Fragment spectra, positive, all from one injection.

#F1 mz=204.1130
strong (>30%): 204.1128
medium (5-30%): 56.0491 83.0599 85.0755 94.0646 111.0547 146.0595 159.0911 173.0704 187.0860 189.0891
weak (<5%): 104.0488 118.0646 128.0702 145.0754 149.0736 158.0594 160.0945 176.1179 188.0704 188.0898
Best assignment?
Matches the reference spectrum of 4-Aminoantipyrine. Formula C11H13N3O, ion [M+H]+, structure Cc1c(N)c(=O)n(-c2ccccc2)n1C. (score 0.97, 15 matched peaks). It comes off at 2.3 min.
Fragment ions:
m/z 56.0491 C3H6N+ (C8H8N2O lost)
m/z 83.0599 C4H7N2+ (C7H7NO lost)
m/z 85.0755 C4H9N2+ (C7H5NO lost)
m/z 94.0646 C6H8N+ (C5H6N2O lost)
m/z 104.0488 C7H6N+ (C4H8N2O lost)
m/z 111.0547 C5H7N2O+ (C6H7N lost)
m/z 118.0646 C8H8N+ (C3H6N2O lost)
m/z 145.0754 C9H9N2+ (C2H5NO lost)
m/z 146.0595 C9H8NO+ (C2H6N2 lost)
m/z 158.0594 C10H8NO+ (CH6N2 lost)
m/z 159.0911 C10H11N2+ (CH3NO lost)
m/z 173.0704 C10H9N2O+ (CH5N lost)
m/z 176.1179 C10H14N3+ (CO lost)
m/z 187.0860 C11H11N2O+ (NH3 lost)
m/z 204.1128 C11H14N3O+ (precursor)

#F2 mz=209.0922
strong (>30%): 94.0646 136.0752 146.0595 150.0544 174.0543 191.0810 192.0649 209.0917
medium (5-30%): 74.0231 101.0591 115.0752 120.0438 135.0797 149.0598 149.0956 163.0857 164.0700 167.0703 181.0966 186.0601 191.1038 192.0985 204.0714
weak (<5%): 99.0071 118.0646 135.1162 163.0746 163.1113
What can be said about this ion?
Level 3: C10H12N2O3 | [M+H]+ | Kynurenine or isomer | Nc1ccccc1C(=O)CC(N)C(=O)O. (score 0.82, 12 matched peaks). It comes off at 1.4 min.
Fragment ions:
m/z 74.0231 C2H4NO2+ (C8H9NO lost)
m/z 94.0646 C6H8N+ (C4H5NO3 lost)
m/z 99.0071 C4H3O3+ (C6H10N2 lost)
m/z 118.0646 C8H8N+ (C2H5NO3 lost)
m/z 120.0438 C7H6NO+ (C3H7NO2 lost)
m/z 136.0752 C8H10NO+ (C2H3NO2 lost)
m/z 146.0595 C9H8NO+ (CH5NO2 lost)
m/z 150.0544 C8H8NO2+ (C2H5NO lost)
m/z 163.0857 C9H11N2O+ (CH2O2 lost)
m/z 164.0700 C9H10NO2+ (CH3NO lost)
m/z 174.0543 C10H8NO2+ (H2O + NH3 lost)
m/z 192.0649 C10H10NO3+ (NH3 lost)
m/z 209.0917 C10H13N2O3+ (precursor)

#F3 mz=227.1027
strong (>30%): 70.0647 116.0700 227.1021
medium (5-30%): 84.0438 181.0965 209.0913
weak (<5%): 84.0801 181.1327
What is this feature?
C10H14N2O4, seen as [M+H]+. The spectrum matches PyroGlu-Pro, O=C1CCC(C(=O)N2CCCC2C(=O)O)N1 (MSI level 2). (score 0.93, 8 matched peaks). It comes off at 1.5 min.
Fragment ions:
m/z 70.0647 C4H8N+ pyrrolinium (proline/pyrrolidine immonium)
m/z 84.0438 C4H6NO+ (*C1CCC(=O)N1)
m/z 84.0801 C5H10N+ (C5H5NO4 lost)
m/z 116.0700 C5H10NO2+ (C5H5NO2 lost)
m/z 181.0965 C9H13N2O2+ (CH2O2 lost)
m/z 209.0913 C10H13N2O3+ (H2O lost)
m/z 227.1021 C10H15N2O4+ (precursor)

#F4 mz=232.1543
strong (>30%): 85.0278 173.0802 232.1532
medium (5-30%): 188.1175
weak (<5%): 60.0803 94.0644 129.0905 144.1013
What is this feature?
Fragments are those of a acylcarnitine. Mass fits CAR 4:0, C11H21NO4, as [M+H]+. The spectrum gives chain length, not branching or attachment site. It comes off at 1.9 min.
Fragment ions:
m/z 60.0803 C3H10N+ (C8H12O4 lost)
m/z 85.0278 C4H5O2+ (C7H17NO2 lost)
m/z 129.0905 C7H13O2+ (C4H9NO2 lost)
m/z 144.1013 C7H14NO2+ (C4H8O2 lost)
m/z 173.0802 C8H13O4+ (C3H9N lost)
m/z 232.1532 C11H22NO4+ (precursor)

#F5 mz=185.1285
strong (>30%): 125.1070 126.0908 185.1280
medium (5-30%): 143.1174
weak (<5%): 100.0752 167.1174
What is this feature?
Composition C9H17N2O2+; not identified further. Confidence 0.99. It comes off at 1.9 min.
Fragment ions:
m/z 100.0752 C5H10NO+ (C4H7NO lost)
m/z 125.1070 C7H13N2+ (C2H4O2 lost)
m/z 126.0908 C7H12NO+ (C2H5NO lost)
m/z 143.1174 C7H15N2O+ (C2H2O lost)
m/z 185.1280 C9H17N2O2+ (precursor)

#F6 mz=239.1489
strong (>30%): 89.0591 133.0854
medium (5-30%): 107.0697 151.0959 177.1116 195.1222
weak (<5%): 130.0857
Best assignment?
Composition C10H23O6+; not identified further. Class: Organooxygen compounds. May be an in-source fragment. Confidence 1.00. It comes off at 1.7 min.
Fragment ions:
m/z 89.0591 C4H9O2+ (C6H14O4 lost)
m/z 107.0697 C4H11O3+ (C6H12O3 lost)
m/z 133.0854 C6H13O3+ (C4H10O3 lost)
m/z 151.0959 C6H15O4+ (C4H8O2 lost)
m/z 177.1116 C8H17O4+ (C2H6O2 lost)
m/z 195.1222 C8H19O5+ (C2H4O lost)

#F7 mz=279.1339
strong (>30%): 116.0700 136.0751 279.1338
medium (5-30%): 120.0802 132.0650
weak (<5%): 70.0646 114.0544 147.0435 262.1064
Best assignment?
C14H18N2O4, seen as [M+H]+. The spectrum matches tyrosyl-proline, NC(Cc1ccc(O)cc1)C(=O)N1CCCC1C(=O)O (MSI level 2). It comes off at 1.8 min.
Fragment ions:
m/z 70.0646 C4H8N+ pyrrolinium (proline/pyrrolidine immonium)
m/z 114.0544 C5H8NO2+ (*N1CCCC1C(=O)O)
m/z 116.0700 C5H10NO2+ (*N1CCCC1C(=O)O)
m/z 120.0802 C8H10N+ phenylalanine immonium
m/z 132.0650 C5H10NO3+ (C9H9NO lost)
m/z 136.0751 C8H10NO+ tyrosine immonium
m/z 147.0435 C9H7O2+ (C5H12N2O2 lost)
m/z 262.1064 C14H16NO4+ (NH3 lost)
m/z 279.1338 C14H19N2O4+ (precursor)

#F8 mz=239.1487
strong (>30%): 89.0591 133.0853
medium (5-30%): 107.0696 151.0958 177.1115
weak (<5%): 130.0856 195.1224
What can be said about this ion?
Composition C10H23O6+; not identified further. Class: Organooxygen compounds. May be an in-source fragment. Confidence 1.00. It comes off at 2.2 min.
Fragment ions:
m/z 89.0591 C4H9O2+ (C6H14O4 lost)
m/z 107.0696 C4H11O3+ (C6H12O3 lost)
m/z 133.0853 C6H13O3+ (C4H10O3 lost)
m/z 151.0958 C6H15O4+ (C4H8O2 lost)
m/z 177.1115 C8H17O4+ (C2H6O2 lost)
m/z 195.1224 C8H19O5+ (C2H4O lost)

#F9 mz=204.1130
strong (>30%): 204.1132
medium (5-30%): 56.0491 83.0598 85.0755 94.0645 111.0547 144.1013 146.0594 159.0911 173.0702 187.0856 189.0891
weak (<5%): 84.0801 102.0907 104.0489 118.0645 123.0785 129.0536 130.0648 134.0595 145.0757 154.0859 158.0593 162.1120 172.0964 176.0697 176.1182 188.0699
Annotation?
Putatively 4-Aminoantipyrine (C11H13N3O, [M+H]+): Cc1c(N)c(=O)n(-c2ccccc2)n1C. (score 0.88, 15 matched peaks). It comes off at 2.3 min.
Fragment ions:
m/z 56.0491 C3H6N+ (C8H8N2O lost)
m/z 83.0598 C4H7N2+ (C7H7NO lost)
m/z 85.0755 C4H9N2+ (C7H5NO lost)
m/z 94.0645 C6H8N+ (C5H6N2O lost)
m/z 104.0489 C7H6N+ (C4H8N2O lost)
m/z 111.0547 C5H7N2O+ (C6H7N lost)
m/z 118.0645 C8H8N+ (C3H6N2O lost)
m/z 145.0757 C9H9N2+ (C2H5NO lost)
m/z 146.0594 C9H8NO+ (C2H6N2 lost)
m/z 158.0593 C10H8NO+ (CH6N2 lost)
m/z 159.0911 C10H11N2+ (CH3NO lost)
m/z 173.0702 C10H9N2O+ (CH5N lost)
m/z 176.1182 C10H14N3+ (CO lost)
m/z 187.0856 C11H11N2O+ (NH3 lost)
m/z 204.1132 C11H14N3O+ (precursor)

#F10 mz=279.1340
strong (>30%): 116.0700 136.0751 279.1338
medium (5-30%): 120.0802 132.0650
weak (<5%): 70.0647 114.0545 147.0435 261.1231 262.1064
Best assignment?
Level 2: tyrosyl-proline | C14H18N2O4 | [M+H]+ | C(c1ccc(O)cc1)C(N)C(=O)N1CCCC1C(=O)O. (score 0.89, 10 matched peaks). It comes off at 1.8 min.
Fragment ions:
m/z 70.0647 C4H8N+ pyrrolinium (proline/pyrrolidine immonium)
m/z 114.0545 C5H8NO2+ (*N1CCCC1C(=O)O)
m/z 116.0700 C5H10NO2+ (*N1CCCC1C(=O)O)
m/z 120.0802 C8H10N+ phenylalanine immonium
m/z 132.0650 C5H10NO3+ (C9H9NO lost)
m/z 136.0751 C8H10NO+ tyrosine immonium
m/z 147.0435 C9H7O2+ (C5H12N2O2 lost)
m/z 262.1064 C14H16NO4+ (NH3 lost)
m/z 279.1338 C14H19N2O4+ (precursor)

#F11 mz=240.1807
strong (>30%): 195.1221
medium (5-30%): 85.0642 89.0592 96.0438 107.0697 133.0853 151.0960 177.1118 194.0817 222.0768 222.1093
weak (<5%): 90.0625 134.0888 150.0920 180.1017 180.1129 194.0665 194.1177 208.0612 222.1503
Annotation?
Ion C10H26NO5+, likely [M+NH4]+ of C10H22O5; structure open. Class: Organooxygen compounds. Confidence 0.91. It comes off at 1.5 min.
Chance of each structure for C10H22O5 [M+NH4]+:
3,6,9,12-Tetraoxatetradecan-1-ol, CCOCCOCCOCCOCCO: 43%
none of these: 57%
Fragment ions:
m/z 85.0642 C5H9O+ (C5H17NO4 lost)
m/z 89.0592 C4H9O2+ (C6H17NO3 lost)
m/z 107.0697 C4H11O3+ (C6H15NO2 lost)
m/z 151.0960 C6H15O4+ (C4H11NO lost)
m/z 177.1118 C8H17O4+ (C2H9NO lost)
m/z 195.1221 C8H19O5+ (C2H7N lost)

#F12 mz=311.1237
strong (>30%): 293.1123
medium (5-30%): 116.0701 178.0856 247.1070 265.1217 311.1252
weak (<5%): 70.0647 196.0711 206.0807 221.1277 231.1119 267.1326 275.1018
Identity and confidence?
Ion C14H19N2O6+, likely [M+H]+ of C14H18N2O6; structure open. Confidence 0.88. It comes off at 1.6 min.
Chance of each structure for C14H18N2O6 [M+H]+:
O=C(O)CCCNC1=CC(=O)C(NCCCC(=O)O)=CC1=O: 14%
O=C(O)CCCCNC=CC1=CC(C(=O)O)=NC(C(=O)O)C1 (in silico): 6%
none of these: 80%
Fragment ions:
m/z 70.0647 C4H8N+
m/z 116.0701 C5H10NO2+ (C9H9NO4 lost)
m/z 178.0856 C10H12NO2+ (C4H7NO4 lost)
m/z 221.1277 C12H17N2O2+ (C2H2O4 lost)
m/z 247.1070 C13H15N2O3+ (CH2O2 + H2O lost)
m/z 267.1326 C13H19N2O4+ (CO2 lost)
m/z 293.1123 C14H17N2O5+ (H2O lost)
m/z 311.1252 C14H19N2O6+ (precursor)

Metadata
Source given for the study: environmental samples
Instrument: LTQ Orbitrap Elite
Setting: river water (Tijuana River)
Material: seawater or river water
Method: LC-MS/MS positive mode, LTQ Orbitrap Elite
Latitude and longitude as deposited: 32.55 N, 117.08 W
Site: Tijuana River
Extract: PPL solid-phase extraction
Title: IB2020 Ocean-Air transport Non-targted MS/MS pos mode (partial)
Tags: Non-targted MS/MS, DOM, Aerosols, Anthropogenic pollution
